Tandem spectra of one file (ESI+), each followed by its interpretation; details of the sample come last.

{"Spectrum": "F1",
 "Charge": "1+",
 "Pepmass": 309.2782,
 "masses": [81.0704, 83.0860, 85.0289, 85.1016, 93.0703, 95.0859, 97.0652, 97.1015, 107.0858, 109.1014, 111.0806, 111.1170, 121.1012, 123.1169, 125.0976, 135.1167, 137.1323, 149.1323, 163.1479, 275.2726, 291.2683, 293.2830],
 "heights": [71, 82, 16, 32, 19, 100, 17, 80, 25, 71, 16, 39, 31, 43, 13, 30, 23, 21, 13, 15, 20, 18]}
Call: C20H36O2, [M+H]+: FA 20:2 or an isomer (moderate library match). Belongs to fatty acid. Retention 8.6 min.
Annotated peaks: 291.2683 C20H35O+; 163.1479 C12H19+; 149.1323 C11H17+; 137.1323 C10H17+; 135.1167 C10H15+; 121.1012 C9H13+; 111.1170 C8H15+; 111.0806 C7H11O+; 109.1014 C8H13+; 107.0858 C8H11+; 97.1015 C7H13+; 97.0652 C6H9O+; 95.0859 C7H11+; 93.0703 C7H9+; 85.1016 C6H13+; 83.0860 C6H11+; 81.0704 C6H9+

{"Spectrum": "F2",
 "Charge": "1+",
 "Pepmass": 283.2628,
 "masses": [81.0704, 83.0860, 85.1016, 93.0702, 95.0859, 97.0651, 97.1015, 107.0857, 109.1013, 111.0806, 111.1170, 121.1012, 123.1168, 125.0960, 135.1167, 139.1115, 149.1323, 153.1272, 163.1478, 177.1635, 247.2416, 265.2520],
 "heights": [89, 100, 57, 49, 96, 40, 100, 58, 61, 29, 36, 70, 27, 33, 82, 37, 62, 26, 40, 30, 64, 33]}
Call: Tentative: FA 18:1 (C18H34O2, [M+H]+). Compound class: fatty acid. Retention 8.6 min.
Annotated peaks: 265.2520 C18H33O+; 247.2416 C18H31+; 149.1323 C11H17+; 139.1115 C9H15O+; 135.1167 C10H15+; 125.0960 C8H13O+; 121.1012 C9H13+; 111.1170 C8H15+; 111.0806 C7H11O+; 109.1013 C8H13+; 107.0857 C8H11+; 97.1015 C7H13+; 97.0651 C6H9O+; 95.0859 C7H11+; 93.0702 C7H9+; 85.1016 C6H13+; 83.0860 C6H11+; 81.0704 C6H9+

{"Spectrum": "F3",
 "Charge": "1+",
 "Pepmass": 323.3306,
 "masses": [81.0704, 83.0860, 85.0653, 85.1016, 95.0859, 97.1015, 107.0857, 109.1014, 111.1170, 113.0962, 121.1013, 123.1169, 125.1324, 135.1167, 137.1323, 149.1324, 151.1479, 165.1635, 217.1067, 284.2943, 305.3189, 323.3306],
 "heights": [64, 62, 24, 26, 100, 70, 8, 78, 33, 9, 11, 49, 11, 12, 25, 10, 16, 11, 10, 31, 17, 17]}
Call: Tentative composition C22H43O+. Estimated probability 0.85. Retention 8.6 min.
Annotated peaks: 323.3306 C22H43O+ (precursor); 165.1635 C12H21+; 151.1479 C11H19+; 149.1324 C11H17+; 137.1323 C10H17+; 135.1167 C10H15+; 125.1324 C9H17+; 121.1013 C9H13+; 113.0962 C7H13O+; 111.1170 C8H15+; 109.1014 C8H13+; 107.0857 C8H11+; 97.1015 C7H13+; 95.0859 C7H11+; 85.1016 C6H13+; 85.0653 C5H9O+; 83.0860 C6H11+; 81.0704 C6H9+

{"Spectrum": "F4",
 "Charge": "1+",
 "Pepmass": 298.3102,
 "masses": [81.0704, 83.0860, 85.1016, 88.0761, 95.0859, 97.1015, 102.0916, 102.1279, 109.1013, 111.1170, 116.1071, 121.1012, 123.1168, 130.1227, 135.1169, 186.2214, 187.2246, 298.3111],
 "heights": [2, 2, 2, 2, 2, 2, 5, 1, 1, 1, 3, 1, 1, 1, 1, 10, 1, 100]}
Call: Ion formula C19H40NO+; adduct and structure open. Estimated probability 1.00. Retention 8.6 min.
Annotated peaks: 298.3111 C19H40NO+ (precursor); 186.2214 C12H28N+; 135.1169 C10H15+; 130.1227 C7H16NO+; 121.1012 C9H13+; 116.1071 C6H14NO+; 111.1170 C8H15+; 109.1013 C8H13+; 102.1279 C6H16N+; 102.0916 C5H12NO+; 97.1015 C7H13+; 95.0859 C7H11+; 88.0761 C4H10NO+; 85.1016 C6H13+; 83.0860 C6H11+; 81.0704 C6H9+

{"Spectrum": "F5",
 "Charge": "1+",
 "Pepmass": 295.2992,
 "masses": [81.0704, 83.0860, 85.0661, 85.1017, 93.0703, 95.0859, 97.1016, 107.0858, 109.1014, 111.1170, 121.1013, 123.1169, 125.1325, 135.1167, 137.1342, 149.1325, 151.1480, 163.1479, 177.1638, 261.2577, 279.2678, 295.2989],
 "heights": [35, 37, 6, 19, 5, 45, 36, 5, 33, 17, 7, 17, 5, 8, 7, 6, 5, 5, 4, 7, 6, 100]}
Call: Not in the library, but it fragments like Lactobacillic acid (CCCCCCC1CC1CCCCCCCCCC(=O)O) offset by -1.9793 = +CH2 -O. (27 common, 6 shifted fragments) So [M+H]+ of C20H38O. The formula is firmer than the structure. Retention 8.7 min.
Annotated peaks: 295.2989 C20H39O+ (precursor); 279.2678 C19H35O+; 261.2577 C19H33+; 151.1480 C11H19+; 149.1325 C11H17+; 135.1167 C10H15+; 125.1325 C9H17+; 121.1013 C9H13+; 111.1170 C8H15+; 109.1014 C8H13+; 107.0858 C8H11+; 97.1016 C7H13+; 95.0859 C7H11+; 93.0703 C7H9+; 85.1017 C6H13+; 83.0860 C6H11+; 81.0704 C6H9+

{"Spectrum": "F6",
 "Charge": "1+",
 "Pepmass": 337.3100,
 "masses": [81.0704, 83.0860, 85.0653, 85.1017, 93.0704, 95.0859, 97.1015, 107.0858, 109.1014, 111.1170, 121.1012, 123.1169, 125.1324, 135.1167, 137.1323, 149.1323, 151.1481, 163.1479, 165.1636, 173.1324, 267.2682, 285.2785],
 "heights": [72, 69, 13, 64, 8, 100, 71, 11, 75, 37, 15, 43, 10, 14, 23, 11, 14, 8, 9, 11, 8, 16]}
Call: Ion C22H41O2+, likely [M+H]+ of C22H40O2; structure open. Estimated probability 0.77. Retention 8.5 min.
Annotated peaks: 285.2785 C18H37O2+; 267.2682 C18H35O+; 173.1324 C13H17+; 165.1636 C12H21+; 163.1479 C12H19+; 151.1481 C11H19+; 149.1323 C11H17+; 137.1323 C10H17+; 135.1167 C10H15+; 125.1324 C9H17+; 121.1012 C9H13+; 111.1170 C8H15+; 109.1014 C8H13+; 107.0858 C8H11+; 97.1015 C7H13+; 95.0859 C7H11+; 93.0704 C7H9+; 85.1017 C6H13+; 85.0653 C5H9O+; 83.0860 C6H11+; 81.0704 C6H9+

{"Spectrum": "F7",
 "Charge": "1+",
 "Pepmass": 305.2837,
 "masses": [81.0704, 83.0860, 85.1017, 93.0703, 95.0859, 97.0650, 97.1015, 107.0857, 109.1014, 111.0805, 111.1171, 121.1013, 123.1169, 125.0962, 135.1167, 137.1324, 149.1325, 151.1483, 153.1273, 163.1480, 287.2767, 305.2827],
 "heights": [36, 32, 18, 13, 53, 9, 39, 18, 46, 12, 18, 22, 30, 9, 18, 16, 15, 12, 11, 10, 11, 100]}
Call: Ion formula C21H37O+; adduct and structure open. Estimated probability 0.99. Retention 8.7 min.
Annotated peaks: 305.2827 C21H37O+ (precursor); 163.1480 C12H19+; 153.1273 C10H17O+; 151.1483 C11H19+; 149.1325 C11H17+; 137.1324 C10H17+; 135.1167 C10H15+; 125.0962 C8H13O+; 121.1013 C9H13+; 111.1171 C8H15+; 111.0805 C7H11O+; 109.1014 C8H13+; 107.0857 C8H11+; 97.1015 C7H13+; 97.0650 C6H9O+; 95.0859 C7H11+; 93.0703 C7H9+; 85.1017 C6H13+; 83.0860 C6H11+; 81.0704 C6H9+

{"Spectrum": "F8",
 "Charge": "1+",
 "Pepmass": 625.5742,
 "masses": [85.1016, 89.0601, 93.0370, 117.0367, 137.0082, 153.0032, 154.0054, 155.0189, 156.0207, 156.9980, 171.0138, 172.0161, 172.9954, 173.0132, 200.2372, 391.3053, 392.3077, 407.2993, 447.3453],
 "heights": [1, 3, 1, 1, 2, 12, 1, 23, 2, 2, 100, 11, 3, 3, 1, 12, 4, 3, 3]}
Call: No annotation. Retention 8.7 min.

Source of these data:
Instrument: Q Exactive
Preparation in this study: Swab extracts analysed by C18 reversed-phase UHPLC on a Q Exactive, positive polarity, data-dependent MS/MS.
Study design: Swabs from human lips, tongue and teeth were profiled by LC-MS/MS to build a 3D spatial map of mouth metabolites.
Run type: standard
Method: C18 RP-UHPLC, Q Exactive, positive mode
Title: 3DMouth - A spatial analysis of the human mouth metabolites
